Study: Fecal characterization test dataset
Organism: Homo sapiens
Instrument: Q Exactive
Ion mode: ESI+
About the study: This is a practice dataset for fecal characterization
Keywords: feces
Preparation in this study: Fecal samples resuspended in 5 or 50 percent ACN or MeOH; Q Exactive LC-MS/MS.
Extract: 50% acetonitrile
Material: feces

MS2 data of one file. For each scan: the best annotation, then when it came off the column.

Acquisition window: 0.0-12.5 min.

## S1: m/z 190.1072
60.081  47 [C3H10N+ (loss of C5H6O4)]; 72.081  38 [C4H10N+ (loss of C4H6O4)]; 84.081  100 [C5H10N+ (loss of C3H6O4)]; 86.097  17 [C5H12N+ (loss of C3H4O4)]; 101.060  27 [C5H9O2+ (loss of C3H7NO2)]; 126.091  41 [C7H12NO+ (loss of CH2O2 + H2O)]; 129.102  17; 130.086  61 [C6H12NO2+ (loss of C2H4O2)]; 144.102  43 [C7H14NO2+ (loss of CH2O2)]; 144.113  20; 144.138  40; 147.064  21; 162.055  79; 190.106  33 [C8H16NO4+ (precursor)]
Assignment: Composition C8H16NO4+; not identified further. Estimated probability 1.00. Retention 0.4 min.

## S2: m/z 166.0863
84.960  28; 102.970  7; 107.049  4 [C7H7O+ (loss of C2H5NO)]; 120.081  100 [C8H10N+ (loss of CH2O2)]; 123.044  4 [C7H7O2+ (loss of C2H5N)]; 137.060  6 [C8H9O2+ (loss of CH3N)]; 140.034  40; 142.967  9; 166.086  8 [C9H12NO2+ (precursor)]
Assignment: Composition C9H12NO2+; not identified further. Possibly formed in the source. Estimated probability 1.00. Retention 0.8 min.

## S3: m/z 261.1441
70.065  11 [C4H8N+ (loss of C7H13NO5)]; 72.081  10 [C4H10N+ (loss of C7H11NO5)]; 83.060  8 [C4H7N2+ (loss of C7H14O5)]; 84.045  35 [C4H6NO+ (loss of C7H15NO4)]; 84.081  43 [C5H10N+ (loss of C6H11NO5)]; 86.097  100 [C5H12N+ (loss of C6H9NO5)]; 129.102  30 [C6H13N2O+ (loss of C5H8O4)]; 130.086  28 [C6H12NO2+ (loss of C5H9NO3)]; 132.102  45 [C6H14NO2+ (loss of C5H7NO3)]; 147.113  34 [C6H15N2O2+ (loss of C5H6O3)]; 197.129  25 [C10H17N2O2+ (loss of CH2O2 + H2O)]; 219.970  11; 242.150  11; 243.133  11 [C11H19N2O4+ (loss of H2O)]
Assignment: Ion C11H21N2O5+, likely [M+H]+ of C11H20N2O5; structure open. Class: Carboxylic acids and derivatives. Estimated probability 0.95. Retention 0.6 min.
Possible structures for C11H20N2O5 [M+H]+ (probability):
  0.18 Glu-Leu, CC(C)CC(NC(=O)C(N)CCC(=O)O)C(=O)O
  0.10 glutamylisoleucine, CCC(C)C(NC(=O)C(N)CCC(=O)O)C(=O)O
  0.72 none of these

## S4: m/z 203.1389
70.065  38 [C4H8N+ (loss of C5H11NO3)]; 71.061  12 [C3H7N2+ (loss of C6H12O3)]; 84.044  14 [C4H6NO+ (loss of C5H13NO2)]; 84.081  19 [C5H10N+ (loss of C4H9NO3)]; 86.096  100 [C5H12N+ (loss of C4H7NO3)]; 88.087  20; 100.076  16 [C5H10NO+ (loss of C4H9NO2)]; 116.071  32 [C5H10NO2+ (loss of C4H9NO)]; 126.055  14 [C6H8NO2+ (loss of C3H11NO)]; 132.102  15 [C6H14NO2+ (loss of C3H5NO)]; 144.102  12 [C7H14NO2+ (loss of C2H5NO)]; 157.076  15; 158.129  36; 162.055  50
Assignment: Ion C9H19N2O3+, likely [M+H]+ of C9H18N2O3; structure open. Estimated probability 0.92. Retention 0.5 min.

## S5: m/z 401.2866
60.056  12; 70.065  26 [C4H8N+]; 84.081  10 [C5H10N+]; 86.096  93 [C5H12N+]; 112.087  7 [C5H10N3+]; 116.071  17 [C5H10NO2+]; 129.102  7 [C6H13N2O+]; 136.062  8 [C5H6N5+]; 156.113  13 [C7H14N3O+]; 158.093  15 [C6H12N3O2+]; 175.119  94 [C6H15N4O2+]; 199.180  30 [C11H23N2O+]; 271.175  9; 401.287  100 [C18H37N6O4+ (precursor)]
Assignment: isoleucylleucylarginine, CCC(C)C(N)C(=O)NC(CC(C)C)C(=O)NC(CCCN=C(N)N)C(=O)O or a close isomer (C18H36N6O4, [M+H]+). Estimated probability 0.97. Retention 0.5 min.
Possible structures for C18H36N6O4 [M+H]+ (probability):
  0.30 leucylleucylarginine, CC(C)CC(N)C(=O)NC(CC(C)C)C(=O)NC(CCCN=C(N)N)C(=O)O
  0.04 isoleucylleucylarginine, CCC(C)C(N)C(=O)NC(CC(C)C)C(=O)NC(CCCN=C(N)N)C(=O)O
  0.03 leucylisoleucylarginine, CCC(C)C(NC(=O)C(N)CC(C)C)C(=O)NC(CCCN=C(N)N)C(=O)O
  0.63 none of these

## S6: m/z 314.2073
70.065  31 [C4H8N+]; 72.081  14 [C4H10N+]; 84.081  19 [C5H10N+]; 86.096  32 [C5H12N+]; 110.071  71 [C5H8N3+]; 116.071  7 [C5H10NO2+ (loss of C10H18N2O2)]; 129.102  12 [C6H13N2O+ (loss of C9H15NO3)]; 130.065  22 [C9H8N+ (loss of C6H20N2O4)]; 156.077  29 [C6H10N3O2+ (loss of C9H18O2)]; 169.097  7 [C8H13N2O2+ (loss of C7H15NO2)]; 215.140  6 [C10H19N2O3+ (loss of C5H9NO)]; 268.202  32 [C14H26N3O2+ (loss of CH2O2)]; 298.155  16; 314.206  100 [C15H28N3O4+ (precursor)]
Assignment: Composition C15H28N3O4+; not identified further. Estimated probability 1.00. Retention 0.7 min.

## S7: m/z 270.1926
70.065  20 [C4H8N+]; 72.081  13 [C4H10N+ (loss of C8H14N4O2)]; 84.081  13 [C5H10N+ (loss of C7H14N4O2)]; 86.096  15 [C5H12N+ (loss of C7H12N4O2)]; 98.060  10 [C5H8NO+ (loss of C7H16N4O)]; 110.071  27 [C5H8N3+ (loss of C7H16N2O2)]; 112.076  21 [C6H10NO+ (loss of C6H14N4O)]; 112.087  7 [C5H10N3+ (loss of C7H14N2O2)]; 140.071  8 [C7H10NO2+ (loss of C5H14N4)]; 156.077  18 [C6H10N3O2+ (loss of C6H14N2)]; 183.149  30 [C10H19N2O+ (loss of C2H5N3O)]; 211.144  100 [C11H19N2O2+ (loss of CH5N3)]; 253.165  9 [C12H21N4O2+ (loss of NH3)]; 270.193  92 [C12H24N5O2+ (precursor)]
Assignment: Ion C12H24N5O2+, likely [M+H]+ of C12H23N5O2; structure open. Class: Carboxylic acids and derivatives. Estimated probability 0.93. Retention 0.6 min.
Possible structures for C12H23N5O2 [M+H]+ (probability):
  0.19 cyclo(L-Leu-Arg), CC(C)CC1NC(=O)C(CCCNC(=N)N)NC1=O
  0.07 CCC(C)C1NC(=O)C(CCCNC(=N)N)NC1=O (in silico)
  0.74 none of these

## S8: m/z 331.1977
70.065  53 [C4H8N+]; 72.081  25 [C4H10N+]; 84.045  17 [C4H6NO+]; 84.081  44 [C5H10N+]; 86.096  100 [C5H12N+]; 90.055  19 [C3H8NO2+]; 129.102  40 [C6H13N2O+]; 130.086  27 [C6H12NO2+]; 143.081  12 [C6H11N2O2+ (loss of C8H16N2O3)]; 147.112  25 [C6H15N2O2+ (loss of C8H12N2O3)]; 157.133  23 [C8H17N2O+ (loss of C6H10N2O4)]; 196.144  20 [C10H18N3O+ (loss of C4H9NO4)]; 197.128  28 [C10H17N2O2+ (loss of C4H10N2O3)]; 215.139  14 [C10H19N2O3+ (loss of C4H8N2O2)]
Assignment: Ion C14H27N4O5+, likely [M+H]+ of C14H26N4O5; structure open. Estimated probability 0.97. Retention 0.6 min.
Possible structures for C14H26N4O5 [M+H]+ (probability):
  0.16 Leu-Gln-Ala, CC(C)CC(N)C(=O)NC(CCC(N)=O)C(=O)NC(C)C(=O)O
  0.06 Ile-Gln-Ala, CCC(C)C(N)C(=O)NC(CCC(N)=O)C(=O)NC(C)C(=O)O
  0.78 none of these

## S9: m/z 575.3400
70.066  35 [C4H8N+]; 72.081  70 [C4H10N+]; 84.081  61 [C5H10N+]; 86.096  87 [C5H12N+]; 129.102  71 [C6H13N2O+]; 130.086  32 [C6H12NO2+]; 147.113  46 [C6H15N2O2+]; 201.123  77 [C9H17N2O3+]; 216.135  25 [C9H18N3O3+]; 229.118  100 [C10H17N2O4+]; 234.144  68 [C9H20N3O4+]; 244.166  33 [C11H22N3O3+]; 347.229  26 [C15H31N4O5+]; 575.342  48 [C25H47N6O9+ (precursor)]
Assignment: Ion C25H47N6O9+, likely [M+H]+ of C25H46N6O9; structure open. Estimated probability 0.99. Retention 0.6 min.
Possible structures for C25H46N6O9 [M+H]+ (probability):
  0.13 CCC(C)C(NC(=O)C(CCC(=O)O)NC(=O)C(N)C(C)C)C(=O)NC(CO)C(=O)NC(CCCCN)C(=O)O (in silico)
  0.87 none of these

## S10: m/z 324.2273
58.065  9 [C3H8N+]; 60.056  46; 70.065  12 [C4H8N+]; 72.081  74 [C4H10N+]; 84.081  25 [C5H10N+]; 120.081  11 [C8H10N+]; 127.087  23 [C6H11N2O+ (loss of C11H19NO2)]; 130.086  9 [C6H12NO2+ (loss of C11H18N2O)]; 137.060  27 [C8H9O2+ (loss of C9H21N3O)]; 179.070  9 [C10H11O3+ (loss of C7H19N3)]; 236.128  100 [C13H18NO3+ (loss of C4H12N2)]; 253.154  12 [C13H21N2O3+ (loss of C4H9N)]; 307.201  42 [C17H27N2O3+ (loss of NH3)]; 324.228  51 [C17H30N3O3+ (precursor)]
Assignment: Ion C17H30N3O3+, likely [M+H]+ of C17H29N3O3; structure open. Estimated probability 0.95. Retention 0.5 min.
Possible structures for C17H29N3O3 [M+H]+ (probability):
  0.19 COc1cc(CCC(=O)NCCCNCCCCN)ccc1O (in silico)
  0.03 COc1cc(CCC(=O)NCCCCNCCCN)ccc1O (in silico)
  0.78 none of these

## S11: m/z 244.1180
70.066  100 [C4H8N+ (loss of C7H10O5)]; 72.081  74 [C4H10N+ (loss of C7H8O5)]; 84.045  27 [C4H6NO+ (loss of C7H12O4)]; 84.081  87 [C5H10N+ (loss of C6H8O5)]; 86.097  84 [C5H12N+ (loss of C6H6O5)]; 89.108  11; 114.066  15; 128.107  15 [C7H14NO+ (loss of C4H4O4)]; 129.102  27; 130.087  14 [C6H12NO2+ (loss of C5H6O3)]; 144.081  24 [C10H10N+ (loss of CH8O5)]; 147.113  11; 198.112  30 [C10H16NO3+ (loss of CH2O2)]; 244.119  33 [C11H18NO5+ (precursor)]
Assignment: Composition C11H18NO5+; not identified further. Class: Carboxylic acids and derivatives. Estimated probability 1.00. Retention 0.9 min.

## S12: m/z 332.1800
70.065  7 [C4H8N+]; 72.081  27 [C4H10N+]; 84.081  53 [C5H10N+]; 86.097  100 [C5H12N+]; 129.055  12 [C6H9O3+]; 129.102  19 [C6H13N2O+]; 130.086  17 [C6H12NO2+]; 132.102  19 [C6H14NO2+]; 155.081  7 [C7H11N2O2+ (loss of C7H15NO4)]; 159.092  14 [C10H11N2+ (loss of C4H15NO6)]; 185.165  16 [C10H21N2O+ (loss of C4H5NO5)]; 186.124  12 [C8H16N3O2+ (loss of C6H10O4)]; 215.139  7 [C10H19N2O3+ (loss of C4H7NO3)]; 287.113  7
Assignment: Ion C14H26N3O6+, likely [M+H]+ of C14H25N3O6; structure open. Estimated probability 0.94. Retention 0.7 min.
Possible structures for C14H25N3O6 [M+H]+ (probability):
  0.17 Glu-Ala-Leu, CC(C)CC(NC(=O)C(C)NC(=O)C(N)CCC(=O)O)C(=O)O
  0.12 Glu-Ala-Ile, CCC(C)C(NC(=O)C(C)NC(=O)C(N)CCC(=O)O)C(=O)O
  0.71 none of these

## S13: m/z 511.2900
70.065  31 [C4H8N+]; 84.081  54 [C5H10N+]; 98.096  59 [C6H12N+]; 100.076  40 [C5H10NO+]; 110.071  25 [C5H8N3+]; 112.112  24 [C7H14N+]; 155.118  70 [C8H15N2O+]; 214.191  12 [C11H24N3O+]; 229.202  14 [C11H25N4O+]; 251.070  43 [C16H11O3+]; 265.086  79 [C17H13O3+]; 493.281  100 [C28H37N4O4+ (loss of H2O)]; 494.284  14; 511.292  41 [C28H39N4O5+ (precursor)]
Assignment: Ion C28H39N4O5+, likely [M+H]+ of C28H38N4O5; structure open. Estimated probability 0.92. Retention 0.5 min.

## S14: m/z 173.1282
60.045  15 [C2H6NO+ (loss of C6H11NO)]; 70.065  27 [C4H8N+ (loss of C4H9NO2)]; 72.081  30 [C4H10N+ (loss of C4H7NO2)]; 74.060  15 [C3H8NO+ (loss of C5H9NO)]; 86.096  100 [C5H12N+ (loss of C3H5NO2)]; 87.055  30 [C3H7N2O+ (loss of C5H10O)]; 100.076  17 [C5H10NO+ (loss of C3H7NO)]; 114.091  44 [C6H12NO+ (loss of C2H5NO)]; 128.071  40 [C6H10NO2+ (loss of C2H7N)]; 128.107  35 [C7H14NO+ (loss of CH3NO)]; 131.118  21 [C6H15N2O+ (loss of C2H2O)]; 146.060  15; 156.138  49; 173.129  23 [C8H17N2O2+ (precursor)]
Assignment: Composition C8H17N2O2+; not identified further. Possibly formed in the source. Estimated probability 1.00. Retention 0.6 min.

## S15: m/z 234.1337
56.050  6 [C3H6N+ (loss of C7H14O5)]; 58.066  6 [C3H8N+ (loss of C7H12O5)]; 70.066  6 [C4H8N+ (loss of C6H12O5)]; 72.081  16 [C4H10N+ (loss of C6H10O5)]; 74.060  100 [C3H8NO+ (loss of C7H12O4)]; 84.081  14 [C5H10N+ (loss of C5H10O5)]; 86.097  53 [C5H12N+ (loss of C5H8O5)]; 90.055  27 [C3H8NO2+ (loss of C7H12O3)]; 109.065  6 [C7H9O+ (loss of C3H11NO4)]; 120.081  27 [C8H10N+ (loss of C2H10O5)]; 132.102  26 [C6H14NO2+ (loss of C4H6O3)]; 187.145  14; 198.111  15; 217.098  6
Assignment: Ion C10H20NO5+, likely [M+H]+ of C10H19NO5; structure open. Estimated probability 0.96. Retention 0.8 min.

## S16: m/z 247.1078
70.065  100 [C4H8N+ (loss of C9H7NO3)]; 72.081  14 [C4H10N+ (loss of C9H5NO3)]; 84.081  15 [C5H10N+ (loss of C8H5NO3)]; 86.096  15; 120.081  20 [C8H10N+ (loss of C5H5NO3)]; 129.103  5; 147.113  6; 158.060  5 [C10H8NO+ (loss of C3H7NO2)]; 202.086  6 [C12H12NO2+ (loss of CH3NO)]; 247.107  14 [C13H15N2O3+ (precursor)]
Assignment: Composition C13H15N2O3+; not identified further. Estimated probability 0.99. Retention 1.1 min.

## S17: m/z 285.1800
70.065  40 [C4H8N+]; 72.081  19 [C4H10N+]; 84.081  49 [C5H10N+]; 86.097  30 [C5H12N+ (loss of C9H13NO4)]; 98.060  29 [C5H8NO+ (loss of C9H17NO3)]; 110.071  24; 116.070  11 [C5H10NO2+ (loss of C9H15NO2)]; 126.091  100 [C7H12NO+ (loss of C7H13NO3)]; 128.107  13 [C7H14NO+ (loss of C7H11NO3)]; 156.078  9; 185.092  16 [C8H13N2O3+ (loss of C6H12O)]; 188.071  29; 239.176  24 [C13H23N2O2+ (loss of CH2O2)]; 285.181  61 [C14H25N2O4+ (precursor)]
Assignment: Ion C14H25N2O4+, likely [M+H]+ of C14H24N2O4; structure open. Estimated probability 0.82. Retention 0.6 min.
Possible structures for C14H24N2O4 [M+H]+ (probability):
  0.14 CCC(C)C(NC(=O)C1CCCN(C(C)=O)C1)C(=O)O
  0.86 none of these

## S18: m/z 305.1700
70.065  8 [C4H8N+]; 72.081  10 [C4H10N+]; 84.081  16 [C5H10N+]; 86.097  24 [C5H12N+]; 100.076  100 [C5H10NO+]; 116.070  11 [C5H10NO2+ (loss of C8H15NO4)]; 128.071  9 [C6H10NO2+ (loss of C7H15NO4)]; 132.102  16 [C6H14NO2+ (loss of C7H11NO4)]; 146.081  64 [C6H12NO3+ (loss of C7H13NO3)]; 217.133  7; 245.128  19; 246.132  8; 259.165  28 [C12H23N2O4+ (loss of CH2O2)]; 287.159  11
Assignment: Ion C13H25N2O6+, likely [M+H]+ of C13H24N2O6; structure open. Estimated probability 0.97. Retention 0.8 min.
Possible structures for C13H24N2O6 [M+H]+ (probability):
  0.05 CCC(C)C(NC(=O)C(NC(C)C(=O)O)C(C)O)C(=O)O (in silico)
  0.05 CCC(C)C(NC(=O)C(C)NC(C(=O)O)C(C)O)C(=O)O (in silico)
  0.90 none of these

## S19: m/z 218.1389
56.050  13 [C3H6N+ (loss of C7H14O4)]; 70.065  12 [C4H8N+ (loss of C6H12O4)]; 72.081  47 [C4H10N+ (loss of C6H10O4)]; 74.060  12 [C3H8NO+ (loss of C7H12O3)]; 84.081  9 [C5H10N+ (loss of C5H10O4)]; 86.097  50 [C5H12N+ (loss of C5H8O4)]; 109.101  21 [C8H13+ (loss of C2H7NO4)]; 116.071  7 [C5H10NO2+ (loss of C5H10O2)]; 120.081  66 [C8H10N+ (loss of C2H10O4)]; 137.096  7 [C9H13O+ (loss of CH7NO3)]; 154.123  96 [C9H16NO+ (loss of CH2O2 + H2O)]; 172.133  100 [C9H18NO2+ (loss of CH2O2)]; 200.128  8 [C10H18NO3+ (loss of H2O)]; 218.140  7 [C10H20NO4+ (precursor)]
Assignment: Composition C10H20NO4+; not identified further. Class: Carboxylic acids and derivatives. Estimated probability 1.00. Retention 1.1 min.

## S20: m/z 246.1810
70.065  30 [C4H8N+ (loss of C7H16N2O3)]; 72.081  73 [C4H10N+ (loss of C7H14N2O3)]; 84.081  62 [C5H10N+ (loss of C6H14N2O3)]; 86.096  29 [C5H12N+ (loss of C6H12N2O3)]; 100.076  23 [C5H10NO+ (loss of C6H14N2O2)]; 112.112  28 [C7H14N+ (loss of C4H10N2O3)]; 129.102  31 [C6H13N2O+ (loss of C5H11NO2)]; 130.086  32 [C6H12NO2+ (loss of C5H12N2O)]; 147.113  36 [C6H15N2O2+ (loss of C5H9NO)]; 158.081  21 [C7H12NO3+ (loss of C4H12N2)]; 174.991  43; 193.002  37; 229.154  43 [C11H21N2O3+ (loss of NH3)]; 246.181  100 [C11H24N3O3+ (precursor)]
Assignment: Ion C11H24N3O3+, likely [M+H]+ of C11H23N3O3; structure open. Estimated probability 0.94. Retention 0.4 min.
Possible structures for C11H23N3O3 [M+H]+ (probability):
  0.45 N8-succinylspermidine, NCCCNCCCCNC(=O)CCC(=O)O
  0.55 none of these

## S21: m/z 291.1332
60.081  10 [C3H10N+]; 70.065  14 [C4H8N+]; 84.081  36 [C5H10N+]; 85.028  12 [C4H5O2+]; 86.060  64 [C4H8NO+]; 86.097  22 [C5H12N+]; 102.055  11 [C4H8NO2+ (loss of C11H11NO2)]; 114.055  21 [C5H8NO2+ (loss of C10H11NO2)]; 116.070  8 [C5H10NO2+ (loss of C10H9NO2)]; 132.066  57 [C5H10NO3+ (loss of C10H9NO)]; 132.101  9 [C6H14NO2+ (loss of C9H5NO2)]; 204.066  10 [C11H10NO3+ (loss of C4H9NO)]; 245.149  9; 291.133  100 [C15H19N2O4+ (precursor)]
Assignment: Composition C15H19N2O4+; not identified further. Estimated probability 0.98. Retention 0.6 min.
Possible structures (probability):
  0.07 2-(butanoylamino)-3-(5-hydroxy-1H-indol-3-yl)propanoic acid, CCCC(=O)NC(Cc1c[nH]c2ccc(O)cc12)C(=O)O as [M+H]+
  0.06 C[N+](C)(C)CC(O)CC(=O)N1C(=O)c2ccccc2C1=O as [M]+ (in silico)
  0.87 none of these

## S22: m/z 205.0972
84.081  5; 86.096  7; 100.039  12; 107.049  8; 118.065  11 [C8H8N+ (loss of C3H5NO2)]; 120.081  8; 132.081  6 [C9H10N+ (loss of C2H3NO2)]; 144.081  14 [C10H10N+ (loss of CH3NO2)]; 146.060  87 [C9H8NO+ (loss of C2H5NO)]; 159.092  9 [C10H11N2+ (loss of CH2O2)]; 170.060  5 [C11H8NO+ (loss of H2O + NH3)]; 186.112  8; 188.071  100 [C11H10NO2+ (loss of NH3)]; 205.099  5 [C11H13N2O2+ (precursor)]
Assignment: Level 3: C11H12N2O2 | [M+H]+ | Tryptophan or isomer | NC(Cc1c[nH]c2ccccc12)C(=O)O The isomer O=C(O)CNCc1c[nH]c2ccccc12 fits about as well. Retention 0.6 min.

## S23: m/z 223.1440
58.065  6 [C3H8N+ (loss of C9H11NO2)]; 70.065  7 [C4H8N+ (loss of C8H11NO2)]; 84.081  7 [C5H10N+ (loss of C7H9NO2)]; 93.070  8 [C7H9+ (loss of C5H10N2O2)]; 120.081  95 [C8H10N+ (loss of C4H9NO2)]; 121.065  6 [C8H9O+ (loss of C4H10N2O)]; 149.060  16 [C9H9O2+ (loss of C3H10N2)]; 160.112  10 [C11H14N+ (loss of CH5NO2)]; 165.054  9; 166.086  48 [C9H12NO2+ (loss of C3H7N)]; 177.103  21 [C10H13N2O+ (loss of C2H6O)]; 178.122  18 [C11H16NO+ (loss of CH3NO)]; 206.117  36 [C12H16NO2+ (loss of NH3)]; 223.144  100 [C12H19N2O2+ (precursor)]
Assignment: Ion formula probably C12H19N2O2+. Estimated probability 0.86. Retention 0.8 min.

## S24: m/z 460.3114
70.065  43 [C4H8N+]; 72.081  45 [C4H10N+]; 84.044  10 [C4H6NO+]; 84.081  34 [C5H10N+]; 86.096  100 [C5H12N+]; 101.071  7 [C4H9N2O+]; 129.102  47 [C6H13N2O+]; 130.086  29 [C6H12NO2+]; 147.113  51 [C6H15N2O2+]; 173.129  11 [C8H17N2O2+]; 201.123  11 [C9H17N2O3+]; 260.197  11 [C12H26N3O3+]; 419.027  7; 460.315  37 [C21H42N5O6+ (precursor)]
Assignment: Ion C21H42N5O6+, likely [M+H]+ of C21H41N5O6; structure open. Estimated probability 0.97. Retention 0.6 min.

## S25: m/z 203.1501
70.065  78 [C4H8N+ (loss of C4H11N3O2)]; 71.061  21 [C3H7N2+ (loss of C5H12N2O2)]; 72.081  28 [C4H10N+ (loss of C4H9N3O2)]; 84.044  16 [C4H6NO+ (loss of C4H13N3O)]; 84.081  32 [C5H10N+ (loss of C3H9N3O2)]; 85.028  20 [C4H5O2+ (loss of C4H14N4)]; 86.096  50 [C5H12N+ (loss of C3H7N3O2)]; 88.087  50 [C3H10N3+ (loss of C5H9NO2)]; 100.076  28 [C5H10NO+ (loss of C3H9N3O)]; 116.070  72 [C5H10NO2+ (loss of C3H9N3)]; 126.055  15; 129.102  16 [C6H13N2O+ (loss of C2H6N2O)]; 158.129  63 [C7H16N3O+ (loss of CH3NO)]; 203.151  100 [C8H19N4O2+ (precursor)]
Assignment: Ion C8H19N4O2+, likely [M+H]+ of C8H18N4O2; structure open. Estimated probability 0.94. Retention 0.4 min.
Possible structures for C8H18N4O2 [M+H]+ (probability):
  0.20 Symmetric dimethylarginine, CN=C(NC)NCCCC(N)C(=O)O
  0.80 none of these

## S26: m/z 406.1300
70.065  2 [C4H8N+]; 72.081  3 [C4H10N+]; 84.044  3 [C4H6NO+]; 84.081  6 [C5H10N+]; 110.071  1; 116.071  2 [C5H10NO2+]; 126.055  2 [C6H8NO2+]; 129.102  3; 130.086  1 [C6H12NO2+]; 203.053  11 [C6H12NaO6+]; 226.069  13 [C8H13NNaO5+ (loss of C6H12O6)]; 244.081  6 [C10H14NO6+ (loss of C4H11NaO5)]; 289.009  1; 406.132  100 [C14H25NNaO11+ (precursor)]
Assignment: Glycan Lacto-N-biose, CC(=O)NC1C(O)OC(CO)C(O)C1OC1OC(CO)C(O)C(O)C1O or a close isomer (C14H25NO11, [M+Na]+). Estimated probability 0.93. Retention 0.4 min.
Possible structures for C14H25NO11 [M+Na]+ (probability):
  0.18 GlcNAcbeta1-3Galbeta, CC(=O)NC1C(OC2C(O)C(O)OC(CO)C2O)OC(CO)C(O)C1O
  0.06 beta-GalNAc-(1->4)-Gal, CC(=O)NC1C(OC2C(CO)OC(O)C(O)C2O)OC(CO)C(O)C1O
  0.04 Glycan Lacto-N-biose, CC(=O)NC1C(O)OC(CO)C(O)C1OC1OC(CO)C(O)C(O)C1O
  0.03 1D-myo-inositol 2-acetamido-2-deoxy-glucopyranoside, CC(=O)NC1C(OC2C(O)C(O)C(O)C(O)C2O)OC(CO)C(O)C1O
  0.03 CC(=O)NC1C(CO)OC(O)C(O)C1OC1OC(CO)C(O)C(O)C1O
  0.66 none of these

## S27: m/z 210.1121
70.066  15 [C4H8N+ (loss of C7H8O3)]; 84.081  7 [C5H10N+ (loss of C6H6O3)]; 96.044  44 [C5H6NO+ (loss of C6H10O2)]; 107.049  10 [C7H7O+ (loss of C4H9NO2)]; 125.071  9; 131.085  6 [C10H11+ (loss of CH5NO3)]; 141.102  7; 149.060  23 [C9H9O2+ (loss of C2H7NO)]; 163.075  7 [C10H11O2+ (loss of CH5NO)]; 164.107  6 [C10H14NO+ (loss of CH2O2)]; 167.071  6 [C9H11O3+ (loss of C2H5N)]; 182.081  9 [C9H12NO3+ (loss of C2H4)]; 192.102  20 [C11H14NO2+ (loss of H2O)]; 210.113  100 [C11H16NO3+ (precursor)]
Assignment: Composition C11H16NO3+; not identified further. Estimated probability 0.99. Retention 0.9 min.

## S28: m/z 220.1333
72.081  29 [C4H10N+ (loss of C9H8O2)]; 90.055  8 [C3H8NO2+ (loss of C10H10)]; 107.049  4 [C7H7O+ (loss of C6H11NO)]; 121.065  38 [C8H9O+ (loss of C5H9NO)]; 149.060  100 [C9H9O2+ (loss of C4H9N)]; 175.087  7; 220.133  89 [C13H18NO2+ (precursor)]
Assignment: Composition C13H18NO2+; not identified further. Estimated probability 1.00. Retention 0.9 min.

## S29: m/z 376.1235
70.065  35 [C4H8N+]; 72.081  16 [C4H10N+]; 84.045  38 [C4H6NO+]; 84.081  48 [C5H10N+]; 86.097  100 [C5H12N+]; 116.070  13 [C5H10NO2+]; 133.061  19; 136.076  14 [C8H10NO+]; 165.054  39 [C9H9O3+]; 178.050  30 [C9H8NO3+ (loss of C6H14O7)]; 183.065  13 [C9H11O4+ (loss of C6H11NO6)]; 196.061  51 [C9H10NO4+ (loss of C6H12O6)]; 217.082  14; 311.160  19
Assignment: Ion C15H22NO10+, likely [M+H]+ of C15H21NO10; structure open. Estimated probability 0.91. Retention 0.8 min.
Possible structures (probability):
  0.07 CC(=O)NC1C(O)CC(O)(C(=O)O)OC1C(OC(C)=O)C(O)COC(C)=O as [M+H-H2O]+
  0.06 CC(=O)NC1C(OC(C)=O)CC2(O)OC1C(C(O)COC(C)=O)OC2=O as [M+H]+
  0.04 CC(=O)NC1C(O)C=C(C(=O)O)OC1C(OC(C)=O)C(O)COC(C)=O as [M+H]+ (in silico)
  0.83 none of these

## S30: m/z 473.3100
70.065  39 [C4H8N+]; 72.081  71 [C4H10N+]; 84.081  40 [C5H10N+]; 86.096  84 [C5H12N+]; 129.102  63 [C6H13N2O+]; 130.086  39 [C6H12NO2+]; 147.113  53 [C6H15N2O2+]; 155.118  19 [C8H15N2O+]; 175.119  21 [C6H15N4O2+]; 183.113  28 [C9H15N2O2+]; 200.139  100 [C9H18N3O2+]; 228.134  55 [C10H18N3O3+]; 246.181  33 [C11H24N3O3+]; 473.311  60 [C21H41N6O6+ (precursor)]
Assignment: Ion C21H41N6O6+, likely [M+H]+ of C21H40N6O6; structure open. Estimated probability 0.97. Retention 0.5 min.
Possible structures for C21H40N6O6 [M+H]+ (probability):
  0.17 CC(C)CC(NC(=O)C(N)CC(N)=O)C(=O)NC(C(=O)NC(CCCCN)C(=O)O)C(C)C (in silico)
  0.05 CCC(C)C(NC(=O)C(N)CC(N)=O)C(=O)NC(C(=O)NC(CCCCN)C(=O)O)C(C)C (in silico)
  0.78 none of these

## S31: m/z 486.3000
70.065  81 [C4H8N+]; 72.081  10 [C4H10N+]; 84.081  10 [C5H10N+]; 86.096  19 [C5H12N+]; 101.071  5 [C4H9N2O+]; 115.087  14 [C5H11N2O+]; 129.102  11 [C6H13N2O+]; 140.082  20 [C6H10N3O+]; 158.092  16 [C6H12N3O2+]; 175.119  32 [C6H15N4O2+]; 187.144  48 [C9H19N2O2+]; 255.145  39 [C11H19N4O3+]; 272.172  18 [C11H22N5O3+]; 486.303  100 [C21H40N7O6+ (precursor)]
Assignment: Ion C21H40N7O6+, likely [M+H]+ of C21H39N7O6; structure open. Estimated probability 0.99. Retention 0.6 min.

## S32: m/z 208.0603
60.081  6; 70.065  7; 84.081  8; 84.960  8; 103.054  8 [C8H7+ (loss of C2H3NO4)]; 107.049  11 [C7H7O+ (loss of C3H3NO3)]; 120.081  5 [C8H10N+ (loss of C2O4)]; 131.049  16 [C9H7O+ (loss of CH3NO3)]; 146.060  15 [C9H8NO+ (loss of CH2O3)]; 147.080  7; 149.060  11 [C9H9O2+ (loss of CHNO2)]; 162.055  100 [C9H8NO2+ (loss of CH2O2)]; 163.058  5; 208.060  6 [C10H10NO4+ (precursor)]
Assignment: Ion C10H10NO4+, likely [M+H]+ of C10H9NO4; structure open. Estimated probability 0.85. Retention 0.7 min.
Possible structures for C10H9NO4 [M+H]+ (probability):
  0.06 2-(5,6-dihydroxy-1H-indol-3-yl)acetic acid, O=C(O)Cc1c[nH]c2cc(O)c(O)cc12
  0.04 6,7-dihydro-5H-[1,3]dioxolo[4,5-f]indole-6-carboxylic acid, O=C(O)C1Cc2cc3c(cc2N1)OCO3
  0.03 6,8-dihydroxy-3,4-dihydroisoquinoline-3-carboxylic acid, O=C(O)C1Cc2cc(O)cc(O)c2C=N1
  0.87 none of these
